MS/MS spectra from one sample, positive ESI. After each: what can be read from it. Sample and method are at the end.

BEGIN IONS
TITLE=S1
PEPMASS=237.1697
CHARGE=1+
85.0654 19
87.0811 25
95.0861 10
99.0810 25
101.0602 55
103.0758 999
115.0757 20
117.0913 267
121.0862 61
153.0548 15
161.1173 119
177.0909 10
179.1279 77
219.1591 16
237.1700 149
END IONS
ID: Composition C11H25O5+; not identified further. Likely class: Organooxygen compounds. Estimated probability 1.00. RT 229 s.
Peak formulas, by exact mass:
- 237.1700: C11H25O5+ (precursor)
- 179.1279: C8H19O4+
- 161.1173: C8H17O3+
- 117.0913: C6H13O2+
- 103.0758: C5H11O2+
- 101.0602: C5H9O2+

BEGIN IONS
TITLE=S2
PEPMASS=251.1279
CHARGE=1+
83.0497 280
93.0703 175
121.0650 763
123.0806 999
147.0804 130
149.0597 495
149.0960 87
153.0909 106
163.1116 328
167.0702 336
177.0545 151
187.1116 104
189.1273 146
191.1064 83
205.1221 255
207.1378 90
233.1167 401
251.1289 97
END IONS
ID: Ion C14H19O4+, likely [M+H]+ of C14H18O4; structure open. Estimated probability 0.86. RT 230 s.
Peak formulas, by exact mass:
- 251.1289: C14H19O4+ (precursor)
- 233.1167: C14H17O3+
- 207.1378: C13H19O2+
- 205.1221: C13H17O2+
- 191.1064: C12H15O2+
- 189.1273: C13H17O+
- 187.1116: C13H15O+
- 177.0545: C10H9O3+
- 167.0702: C9H11O3+
- 163.1116: C11H15O+
- 153.0909: C9H13O2+
- 149.0597: C9H9O2+
- 147.0804: C10H11O+
- 121.0650: C8H9O+
- 93.0703: C7H9+
- 83.0497: C5H7O+

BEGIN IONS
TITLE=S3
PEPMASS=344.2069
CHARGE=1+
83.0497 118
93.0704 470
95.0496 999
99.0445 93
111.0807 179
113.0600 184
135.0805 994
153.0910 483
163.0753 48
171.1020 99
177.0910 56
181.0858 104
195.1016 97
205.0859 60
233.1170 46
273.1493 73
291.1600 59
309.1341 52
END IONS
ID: Ion C17H30NO6+, likely [M+NH4]+ of C17H26O6; structure open. Estimated probability 0.95. RT 230 s.
Peak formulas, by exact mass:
- 291.1600: C17H23O4+
- 273.1493: C17H21O3+
- 233.1170: C14H17O3+
- 195.1016: C11H15O3+
- 181.0858: C10H13O3+
- 177.0910: C11H13O2+
- 171.1020: C9H15O3+
- 163.0753: C10H11O2+
- 153.0910: C9H13O2+
- 113.0600: C6H9O2+
- 111.0807: C7H11O+
- 99.0445: C5H7O2+
- 95.0496: C6H7O+
- 93.0704: C7H9+
- 83.0497: C5H7O+

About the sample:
Species named by the depositors: Bacillariophyta
MS platform: Q Exactive
Preparation in this study: Culture extracts concentrated by PPL solid-phase extraction; analysed on a Q Exactive LC-MS.
Sample: extract: PPL solid-phase extraction
Data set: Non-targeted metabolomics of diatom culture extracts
